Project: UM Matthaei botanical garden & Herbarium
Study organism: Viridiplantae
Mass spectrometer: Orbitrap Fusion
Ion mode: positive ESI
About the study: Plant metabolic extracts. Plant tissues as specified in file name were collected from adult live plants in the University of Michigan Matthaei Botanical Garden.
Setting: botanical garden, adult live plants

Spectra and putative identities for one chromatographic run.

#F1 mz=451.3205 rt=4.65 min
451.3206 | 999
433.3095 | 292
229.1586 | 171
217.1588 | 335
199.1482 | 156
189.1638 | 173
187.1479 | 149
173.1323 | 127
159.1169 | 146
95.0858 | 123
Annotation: Ion formula C30H43O3+; adduct and structure open. Estimated probability 1.00.
Annotated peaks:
- 451.3206: precursor
- 433.3095: C30H41O2+ (H2O lost)
- 229.1586: C16H21O+
- 217.1588: C15H21O+
- 199.1482: C15H19+
- 189.1638: C14H21+
- 187.1479: C14H19+
- 173.1323: C13H17+
- 159.1169: C12H15+
- 95.0858: C7H11+

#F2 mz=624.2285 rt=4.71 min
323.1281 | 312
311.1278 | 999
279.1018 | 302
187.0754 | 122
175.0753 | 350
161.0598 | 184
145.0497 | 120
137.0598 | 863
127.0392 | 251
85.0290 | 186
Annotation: C29H38NO14+; most likely C29H34O14 as [M+NH4]+. No structure assigned. Likely class: 2-arylbenzofuran flavonoids. Estimated probability 0.99.
Annotated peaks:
- 323.1281: C20H19O4+
- 311.1278: C19H19O4+
- 279.1018: C18H15O3+
- 187.0754: C12H11O2+
- 175.0753: C11H11O2+
- 161.0598: C10H9O2+
- 145.0497: C6H9O4+
- 137.0598: C8H9O2+
- 127.0392: C6H7O3+
- 85.0290: C4H5O2+

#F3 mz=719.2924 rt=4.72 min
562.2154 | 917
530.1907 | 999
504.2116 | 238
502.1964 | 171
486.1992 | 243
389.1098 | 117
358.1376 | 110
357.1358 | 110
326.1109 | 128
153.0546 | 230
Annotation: No confident match or formula.

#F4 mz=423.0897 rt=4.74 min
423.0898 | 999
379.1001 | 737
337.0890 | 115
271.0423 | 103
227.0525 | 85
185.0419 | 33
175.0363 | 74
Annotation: C17H20NaO11+; most likely C17H20O11 as [M+Na]+. No structure assigned. Likely class: Organooxygen compounds. Estimated probability 0.99.
Candidates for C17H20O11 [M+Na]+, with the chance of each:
- COC(=O)c1ccccc1OC1OC(COC(=O)CC(=O)O)C(O)C(O)C1O (in silico): 0.21
- not listed: 0.79
Annotated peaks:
- 423.0898: precursor
- 379.1001: C16H20NaO9+ (CO2 lost)
- 337.0890: C14H18NaO8+ (C3H2O3 lost)
- 271.0423: C9H12NaO8+
- 227.0525: C8H12NaO6+
- 185.0419: C6H10NaO5+
- 175.0363: C8H8NaO3+

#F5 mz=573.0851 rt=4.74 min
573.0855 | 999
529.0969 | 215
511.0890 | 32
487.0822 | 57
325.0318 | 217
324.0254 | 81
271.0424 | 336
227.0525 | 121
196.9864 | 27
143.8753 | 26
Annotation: Level 3: C24H22O15 | [M+Na]+ | Quercetin 3-O-malonylglucoside or isomer | O=C(O)CC(=O)OCC1OC(Oc2c(-c3ccc(O)c(O)c3)oc3cc(O)cc(O)c3c2=O)C(O)C(O)C1O. Class: Phenylpropanoids and polyketides > Flavonoids.
Annotated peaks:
- 573.0855: precursor
- 529.0969: C23H22NaO13+ (CO2 lost)
- 325.0318: C15H10NaO7+
- 324.0254: C15H9NaO7+•
- 271.0424: C9H12NaO8+
- 227.0525: C8H12NaO6+

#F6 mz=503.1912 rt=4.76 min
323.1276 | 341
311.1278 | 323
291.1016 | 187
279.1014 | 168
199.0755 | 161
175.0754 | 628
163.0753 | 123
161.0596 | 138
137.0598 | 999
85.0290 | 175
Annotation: Ion formula C26H31O10+; adduct and structure open. Estimated probability 1.00.
Annotated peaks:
- 323.1276: C20H19O4+
- 311.1278: C19H19O4+
- 291.1016: C19H15O3+
- 279.1014: C18H15O3+
- 199.0755: C13H11O2+
- 175.0754: C11H11O2+
- 163.0753: C10H11O2+
- 161.0596: C10H9O2+
- 137.0598: C8H9O2+
- 85.0290: C4H5O2+

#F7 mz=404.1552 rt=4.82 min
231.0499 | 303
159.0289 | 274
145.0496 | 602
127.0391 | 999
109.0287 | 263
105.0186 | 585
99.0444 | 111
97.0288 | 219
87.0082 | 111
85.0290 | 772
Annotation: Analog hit: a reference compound | Cc1cc(OC2OC(COC(=O)CC(=O)O)C(O)C(O)C2O)c(C(C)C)cc1O | [M+NH4]+ | delta -28.0313 | -C2H4. That gives C17H22O10 ([M+NH4]+).
Annotated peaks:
- 231.0499: C9H11O7+
- 159.0289: C6H7O5+
- 145.0496: C6H9O4+
- 127.0391: C6H7O3+
- 109.0287: C6H5O2+
- 105.0186: C3H5O4+
- 99.0444: C5H7O2+
- 97.0288: C5H5O2+
- 87.0082: C3H3O3+
- 85.0290: C4H5O2+

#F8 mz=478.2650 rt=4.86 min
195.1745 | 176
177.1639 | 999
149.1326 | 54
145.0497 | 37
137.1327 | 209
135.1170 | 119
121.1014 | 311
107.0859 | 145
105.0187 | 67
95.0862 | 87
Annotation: C22H40NO10+; most likely C22H36O10 as [M+NH4]+. No structure assigned. Estimated probability 0.97.
Annotated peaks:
- 195.1745: C13H23O+
- 177.1639: C13H21+
- 149.1326: C11H17+
- 137.1327: C10H17+
- 135.1170: C10H15+
- 121.1014: C9H13+
- 107.0859: C8H11+
- 105.0187: C3H5O4+
- 95.0862: C7H11+

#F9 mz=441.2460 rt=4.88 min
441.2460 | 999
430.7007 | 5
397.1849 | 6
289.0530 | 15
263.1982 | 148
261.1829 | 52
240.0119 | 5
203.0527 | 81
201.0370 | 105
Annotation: C21H38NaO8+; most likely C21H38O8 as [M+Na]+. No structure assigned. Estimated probability 0.99.
Annotated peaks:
- 441.2460: precursor
- 397.1849: C18H30NaO8+ (C3H8 lost)
- 263.1982: C15H28NaO2+
- 261.1829: C15H26NaO2+
- 203.0527: C6H12NaO6+
- 201.0370: C6H10NaO6+

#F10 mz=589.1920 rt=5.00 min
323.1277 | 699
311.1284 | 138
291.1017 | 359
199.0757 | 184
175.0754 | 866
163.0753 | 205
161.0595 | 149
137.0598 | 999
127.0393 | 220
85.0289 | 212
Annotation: Ion formula C29H33O13+; adduct and structure open. Estimated probability 0.99.
Annotated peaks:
- 323.1277: C20H19O4+
- 311.1284: C19H19O4+
- 291.1017: C19H15O3+
- 199.0757: C13H11O2+
- 175.0754: C11H11O2+
- 163.0753: C10H11O2+
- 161.0595: C10H9O2+
- 137.0598: C8H9O2+
- 127.0393: C6H7O3+
- 85.0289: C4H5O2+

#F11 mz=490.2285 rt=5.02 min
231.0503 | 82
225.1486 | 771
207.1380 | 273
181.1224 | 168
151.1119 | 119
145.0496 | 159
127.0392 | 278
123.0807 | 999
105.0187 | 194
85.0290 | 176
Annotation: C22H36NO11+; most likely C22H32O11 as [M+NH4]+. No structure assigned. Estimated probability 0.98.
Annotated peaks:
- 231.0503: C9H11O7+
- 225.1486: C13H21O3+
- 207.1380: C13H19O2+
- 181.1224: C11H17O2+
- 151.1119: C10H15O+
- 145.0496: C6H9O4+
- 127.0392: C6H7O3+
- 123.0807: C8H11O+
- 105.0187: C3H5O4+
- 85.0290: C4H5O2+

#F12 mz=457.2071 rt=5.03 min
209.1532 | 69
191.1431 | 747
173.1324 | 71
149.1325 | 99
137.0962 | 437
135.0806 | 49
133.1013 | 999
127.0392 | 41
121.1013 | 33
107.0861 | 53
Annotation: Ion formula C22H33O10+; adduct and structure open. Likely class: Fatty Acyls. Estimated probability 1.00.
Annotated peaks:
- 209.1532: C13H21O2+
- 191.1431: C13H19O+
- 173.1324: C13H17+
- 149.1325: C11H17+
- 137.0962: C9H13O+
- 135.0806: C9H11O+
- 133.1013: C10H13+
- 127.0392: C6H7O3+
- 107.0861: C8H11+

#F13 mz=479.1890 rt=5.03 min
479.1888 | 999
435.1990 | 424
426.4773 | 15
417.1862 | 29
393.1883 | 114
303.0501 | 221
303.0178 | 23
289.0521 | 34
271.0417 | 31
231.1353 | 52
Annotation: C22H32NaO10+; most likely C22H32O10 as [M+Na]+. No structure assigned. Estimated probability 0.93.
Candidates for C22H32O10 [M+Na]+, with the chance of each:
- CC1=CC(=O)CC(C)(C)C1C=CC(C)OC1OC(COC(=O)CC(=O)O)C(O)C(O)C1O (in silico): 0.16
- not listed: 0.84
Annotated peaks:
- 479.1888: precursor
- 435.1990: C21H32NaO8+ (CO2 lost)
- 393.1883: C19H30NaO7+ (C3H2O3 lost)
- 231.1353: C13H20NaO2+

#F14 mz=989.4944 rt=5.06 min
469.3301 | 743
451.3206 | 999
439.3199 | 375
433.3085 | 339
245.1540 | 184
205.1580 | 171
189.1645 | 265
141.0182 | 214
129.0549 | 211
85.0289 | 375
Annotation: C48H77O21+; most likely C48H76O21 as [M+H]+. No structure assigned. Likely class: Prenol lipids. Estimated probability 0.97.
Annotated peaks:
- 469.3301: C30H45O4+
- 451.3206: C30H43O3+
- 439.3199: C29H43O3+
- 245.1540: C16H21O2+
- 189.1645: C14H21+
- 141.0182: C6H5O4+
- 129.0549: C6H9O3+
- 85.0289: C4H5O2+

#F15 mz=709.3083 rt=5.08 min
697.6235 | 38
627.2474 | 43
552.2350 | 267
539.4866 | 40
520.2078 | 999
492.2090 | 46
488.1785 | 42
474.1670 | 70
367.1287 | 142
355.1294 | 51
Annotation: No annotation.

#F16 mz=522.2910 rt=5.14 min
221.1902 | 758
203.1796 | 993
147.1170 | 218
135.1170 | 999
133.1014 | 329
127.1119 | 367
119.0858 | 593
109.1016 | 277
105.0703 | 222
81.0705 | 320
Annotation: C24H44NO11+; most likely C24H40O11 as [M+NH4]+. No structure assigned. Estimated probability 0.95.
Annotated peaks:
- 221.1902: C15H25O+
- 203.1796: C15H23+
- 147.1170: C11H15+
- 135.1170: C10H15+
- 133.1014: C10H13+
- 127.1119: C8H15O+
- 119.0858: C9H11+
- 109.1016: C8H13+
- 105.0703: C8H9+
- 81.0705: C6H9+

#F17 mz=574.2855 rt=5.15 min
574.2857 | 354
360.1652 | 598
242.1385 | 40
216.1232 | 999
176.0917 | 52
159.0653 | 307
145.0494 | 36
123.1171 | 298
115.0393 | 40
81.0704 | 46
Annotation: Ion formula probably C27H44NO12+. Estimated probability 0.78.
Annotated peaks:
- 574.2857: precursor
- 360.1652: C16H26NO8+
- 242.1385: C12H20NO4+
- 216.1232: C10H18NO4+
- 176.0917: C7H14NO4+
- 159.0653: C7H11O4+
- 123.1171: C9H15+
- 115.0393: C5H7O3+
- 81.0704: C6H9+

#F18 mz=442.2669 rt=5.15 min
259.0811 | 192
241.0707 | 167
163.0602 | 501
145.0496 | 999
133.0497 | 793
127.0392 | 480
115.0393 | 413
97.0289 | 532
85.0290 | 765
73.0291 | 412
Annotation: Neutral formula C19H36O10 ([M+NH4]+); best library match 2-octoxy-6-[[(2S,3R,4S,5R)-3,4,5-trihydroxyoxan-2-yl]oxymethyl]oxane-3,4,5-triol, SMILES C(CCCCCC)COC1OC(COC2OCC(O)C(O)C2O)C(O)C(O)C1O. Stereochemistry is not determined. Compound class: Lipids and lipid-like molecules / Fatty Acyls.
Annotated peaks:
- 241.0707: C11H13O6+
- 163.0602: C6H11O5+
- 145.0496: C6H9O4+
- 133.0497: C5H9O4+
- 127.0392: C6H7O3+
- 115.0393: C5H7O3+
- 97.0289: C5H5O2+
- 85.0290: C4H5O2+
- 73.0291: C3H5O2+

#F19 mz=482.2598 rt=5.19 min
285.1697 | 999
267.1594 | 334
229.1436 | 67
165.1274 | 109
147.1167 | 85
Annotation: C21H40NO11+; most likely C21H36O11 as [M+NH4]+. No structure assigned. Estimated probability 0.93.
Annotated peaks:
- 285.1697: C15H25O5+
- 229.1436: C12H21O4+
- 165.1274: C11H17O+
- 147.1167: C11H15+

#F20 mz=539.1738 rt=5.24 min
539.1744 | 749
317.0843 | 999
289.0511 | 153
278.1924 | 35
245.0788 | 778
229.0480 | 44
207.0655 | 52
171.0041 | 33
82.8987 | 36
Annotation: C23H32NaO13+; most likely C23H32O13 as [M+Na]+. No structure assigned. Estimated probability 0.98.
Annotated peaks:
- 539.1744: precursor
- 317.0843: C11H18NaO9+
- 245.0788: C12H14NaO4+
- 229.0480: C11H10NaO4+
- 207.0655: C11H11O4+

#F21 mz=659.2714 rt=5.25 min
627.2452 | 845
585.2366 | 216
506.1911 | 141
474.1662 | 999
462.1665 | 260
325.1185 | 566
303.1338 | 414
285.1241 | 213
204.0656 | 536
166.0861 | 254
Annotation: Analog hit: Ep-PxB-6 | C=CC1=C(C)C(=Cc2[nH]c(C3c4[nH]c(Cc5[nH]c(C=O)c(C)c5CCO)c(C)c4C(=O)C3C(=O)OC)c(CCC(=O)O)c2C)NC1=O | [M+H]+ | delta +15.9949 | +O. Ion C35H39N4O9+, neutral C35H38N4O9. Suggests an extra oxygen (hydroxylated or oxidized form). The link is tentative.
Annotated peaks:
- 627.2452: C34H35N4O8+ (CH4O lost)
- 506.1911: C27H28N3O7+
- 474.1662: C26H24N3O6+
- 462.1665: C25H24N3O6+
- 325.1185: C18H17N2O4+
- 303.1338: C16H19N2O4+
- 285.1241: C16H17N2O3+
- 204.0656: C11H10NO3+
- 166.0861: C9H12NO2+

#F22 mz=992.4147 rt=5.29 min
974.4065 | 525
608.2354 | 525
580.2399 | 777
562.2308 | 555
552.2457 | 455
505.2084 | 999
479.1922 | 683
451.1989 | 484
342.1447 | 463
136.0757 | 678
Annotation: [M+H]+, C50H57N9O13, CC(C)C1NC(=O)C2NC(=O)C(Cc3ccc(O)cc3)NC(=O)C3CCCN3C(=O)C3CC(Oc4ccc(cc4)CC(NC1=O)C(=O)NC(C(C)O)C(=O)NC(C(=O)O)Cc1cn2c2ccccc12)C(=O)N3, Legumenin [level 2].
Annotated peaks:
- 974.4065: C50H56N9O12+ (H2O lost)
- 342.1447: C18H20N3O4+
- 136.0757: C8H10NO+ tyrosine immonium

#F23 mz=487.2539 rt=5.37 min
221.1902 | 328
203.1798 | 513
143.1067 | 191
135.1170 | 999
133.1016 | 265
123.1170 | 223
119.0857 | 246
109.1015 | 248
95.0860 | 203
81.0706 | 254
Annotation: Ion formula C24H39O10+; adduct and structure open. Estimated probability 0.94.
Annotated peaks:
- 221.1902: C15H25O+
- 203.1798: C15H23+
- 143.1067: C8H15O2+
- 135.1170: C10H15+
- 133.1016: C10H13+
- 123.1170: C9H15+
- 119.0857: C9H11+
- 109.1015: C8H13+
- 95.0860: C7H11+
- 81.0706: C6H9+

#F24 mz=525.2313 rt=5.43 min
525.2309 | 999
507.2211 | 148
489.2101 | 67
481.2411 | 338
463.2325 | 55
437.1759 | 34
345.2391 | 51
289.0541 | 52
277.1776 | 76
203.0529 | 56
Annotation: C24H38NaO11+; most likely C24H38O11 as [M+Na]+. No structure assigned. Estimated probability 0.94.
Annotated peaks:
- 525.2309: precursor
- 507.2211: C24H36NaO10+ (H2O lost)
- 481.2411: C23H38NaO9+ (CO2 lost)
- 463.2325: C23H36NaO8+ (CH2O3 lost)
- 289.0541: C9H14NaO9+
- 277.1776: C15H26NaO3+
- 203.0529: C6H12NaO6+

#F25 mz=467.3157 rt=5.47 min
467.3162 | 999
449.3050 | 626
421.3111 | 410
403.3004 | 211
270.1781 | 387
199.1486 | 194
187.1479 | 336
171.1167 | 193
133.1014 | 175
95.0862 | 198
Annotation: Ion formula C30H43O4+; adduct and structure open. Estimated probability 0.99.
Annotated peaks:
- 467.3162: precursor
- 449.3050: C30H41O3+ (H2O lost)
- 421.3111: C29H41O2+ (CH2O2 lost)
- 403.3004: C29H39O+ (CH2O2 + H2O lost)
- 199.1486: C15H19+
- 187.1479: C14H19+
- 171.1167: C13H15+
- 133.1014: C10H13+
- 95.0862: C7H11+

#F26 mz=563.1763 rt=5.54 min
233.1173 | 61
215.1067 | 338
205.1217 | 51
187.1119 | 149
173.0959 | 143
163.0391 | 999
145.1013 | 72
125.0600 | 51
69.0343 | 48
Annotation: Ion formula probably C27H31O13+. Estimated probability 0.87.
Annotated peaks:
- 233.1173: C14H17O3+
- 215.1067: C14H15O2+
- 205.1217: C13H17O2+
- 187.1119: C13H15O+
- 173.0959: C12H13O+
- 163.0391: C9H7O3+
- 145.1013: C11H13+
- 125.0600: C7H9O2+
- 69.0343: C4H5O+

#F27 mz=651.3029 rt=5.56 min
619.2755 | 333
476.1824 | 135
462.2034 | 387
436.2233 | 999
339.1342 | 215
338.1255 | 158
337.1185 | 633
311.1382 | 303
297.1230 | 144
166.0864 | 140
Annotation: No annotation.

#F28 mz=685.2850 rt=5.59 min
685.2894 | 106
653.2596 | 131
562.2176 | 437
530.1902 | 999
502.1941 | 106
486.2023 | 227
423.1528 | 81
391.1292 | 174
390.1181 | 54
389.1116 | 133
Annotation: No confident match or formula.

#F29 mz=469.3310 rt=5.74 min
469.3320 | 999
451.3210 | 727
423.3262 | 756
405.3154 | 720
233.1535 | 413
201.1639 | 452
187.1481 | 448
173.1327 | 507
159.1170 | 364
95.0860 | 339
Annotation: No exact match. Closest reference: Asiatic Acid, CC1CCC2(C(=O)O)CCC3(C)C(=CCC4C5(C)CC(O)C(O)C(C)(CO)C5CCC43C)C2C1C ([M+H-H2O]+ 471.3469), shifted by -2.0157 (-H2). Ion formula C30H45O4+. The link is tentative.
Annotated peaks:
- 469.3320: precursor
- 451.3210: C30H43O3+ (H2O lost)
- 423.3262: C29H43O2+ (CH2O2 lost)
- 405.3154: C29H41O+ (CH2O2 + H2O lost)
- 201.1639: C15H21+
- 187.1481: C14H19+
- 173.1327: C13H17+
- 159.1170: C12H15+
- 95.0860: C7H11+

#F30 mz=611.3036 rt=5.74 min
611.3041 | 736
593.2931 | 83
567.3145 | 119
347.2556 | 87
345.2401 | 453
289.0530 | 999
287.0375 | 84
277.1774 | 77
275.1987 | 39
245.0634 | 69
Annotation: C29H48NaO12+; most likely C29H48O12 as [M+Na]+. No structure assigned. Likely class: Prenol lipids. Estimated probability 0.97.
Annotated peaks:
- 611.3041: precursor
- 593.2931: C29H46NaO11+ (H2O lost)
- 567.3145: C28H48NaO10+ (CO2 lost)
- 347.2556: C20H36NaO3+
- 345.2401: C20H34NaO3+
- 289.0530: C9H14NaO9+
- 287.0375: C9H12NaO9+
- 277.1774: C15H26NaO3+
- 245.0634: C8H14NaO7+

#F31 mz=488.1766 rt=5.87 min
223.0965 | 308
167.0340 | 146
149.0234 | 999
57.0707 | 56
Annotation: C21H30NO12+; most likely C21H26O12 as [M+NH4]+. No structure assigned. Likely class: Carboxylic acids and derivatives. Estimated probability 0.98.
Candidates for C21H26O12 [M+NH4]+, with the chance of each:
- CCCCOC(=O)c1ccccc1C(=O)OC1OC(COC(=O)CC(=O)O)C(O)C(O)C1O (in silico): 0.17
- not listed: 0.83
Annotated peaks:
- 223.0965: C12H15O4+
- 167.0340: C8H7O4+
- 149.0234: C8H5O3+
- 57.0707: C4H9+

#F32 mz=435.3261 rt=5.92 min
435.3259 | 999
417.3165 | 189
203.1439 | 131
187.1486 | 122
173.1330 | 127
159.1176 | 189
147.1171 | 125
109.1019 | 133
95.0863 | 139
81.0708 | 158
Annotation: Ion formula C30H43O2+; adduct and structure open. Likely class: Prenol lipids. Possibly formed in the source. Estimated probability 1.00.
Annotated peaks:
- 435.3259: precursor
- 417.3165: C30H41O+ (H2O lost)
- 203.1439: C14H19O+
- 187.1486: C14H19+
- 173.1330: C13H17+
- 159.1176: C12H15+
- 147.1171: C11H15+
- 109.1019: C8H13+
- 95.0863: C7H11+
- 81.0708: C6H9+

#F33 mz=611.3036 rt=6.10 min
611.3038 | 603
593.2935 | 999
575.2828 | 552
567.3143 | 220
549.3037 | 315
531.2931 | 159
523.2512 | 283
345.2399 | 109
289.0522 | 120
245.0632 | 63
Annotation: C29H48NaO12+; most likely C29H48O12 as [M+Na]+. No structure assigned. Likely class: Prenol lipids. Estimated probability 0.96.
Annotated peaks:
- 611.3038: precursor
- 593.2935: C29H46NaO11+ (H2O lost)
- 567.3143: C28H48NaO10+ (CO2 lost)
- 549.3037: C28H46NaO9+ (CH2O3 lost)
- 531.2931: C28H44NaO8+ (CH4O4 lost)
- 523.2512: C25H40NaO10+ (C4H8O2 lost)
- 345.2399: C20H34NaO3+
- 245.0632: C8H14NaO7+

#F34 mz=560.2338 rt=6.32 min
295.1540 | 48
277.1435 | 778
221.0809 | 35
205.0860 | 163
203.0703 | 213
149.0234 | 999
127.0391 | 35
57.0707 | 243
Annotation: C25H38NO13+; most likely C25H34O13 as [M+NH4]+. No structure assigned. Estimated probability 0.97.
Annotated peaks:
- 295.1540: C16H23O5+
- 277.1435: C16H21O4+
- 205.0860: C12H13O3+
- 203.0703: C12H11O3+
- 149.0234: C8H5O3+
- 57.0707: C4H9+

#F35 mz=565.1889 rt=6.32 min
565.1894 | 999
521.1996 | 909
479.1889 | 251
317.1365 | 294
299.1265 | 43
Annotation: C25H34NaO13+; most likely C25H34O13 as [M+Na]+. No structure assigned. Estimated probability 0.97.
Annotated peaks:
- 565.1894: precursor
- 521.1996: C24H34NaO11+ (CO2 lost)
- 479.1889: C22H32NaO10+ (C3H2O3 lost)
- 317.1365: C16H22NaO5+
- 299.1265: C16H20NaO4+

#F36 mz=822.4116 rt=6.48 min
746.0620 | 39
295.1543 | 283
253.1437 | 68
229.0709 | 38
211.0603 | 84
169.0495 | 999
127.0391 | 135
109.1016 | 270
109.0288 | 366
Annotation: C38H64NO18+; most likely C38H60O18 as [M+NH4]+. No structure assigned. Estimated probability 0.93.
Annotated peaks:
- 295.1543: C16H23O5+
- 253.1437: C14H21O4+
- 211.0603: C10H11O5+
- 169.0495: C8H9O4+
- 127.0391: C6H7O3+
- 109.1016: C8H13+
- 109.0288: C6H5O2+

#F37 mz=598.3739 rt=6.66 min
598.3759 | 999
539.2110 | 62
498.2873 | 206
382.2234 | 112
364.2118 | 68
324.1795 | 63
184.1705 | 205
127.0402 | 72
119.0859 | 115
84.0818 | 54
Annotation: Not annotated.

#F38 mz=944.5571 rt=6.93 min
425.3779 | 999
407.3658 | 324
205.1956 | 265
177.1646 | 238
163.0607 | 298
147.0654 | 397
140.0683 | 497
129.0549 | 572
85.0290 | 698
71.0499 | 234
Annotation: C48H78O17, [M+NH4]+, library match (level 2). SMILES CC1OC(OC2C(OC3C(OC4CCC5(C)C(CCC6(C)C5CC=C5C7CC(C)(C)CC(O)C7(C)CCC56C)C4(C)C)OC(C(=O)O)C(O)C3O)OC(CO)C(O)C2O)C(O)C(O)C1O Regioisomers cannot be ruled out by MS2. Compound class: Lipids and lipid-like molecules > Prenol lipids.
Annotated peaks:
- 425.3779: C30H49O+
- 205.1956: C15H25+
- 177.1646: C13H21+
- 163.0607: C6H11O5+
- 147.0654: C6H11O4+
- 129.0549: C6H9O3+
- 85.0290: C4H5O2+
- 71.0499: C4H7O+
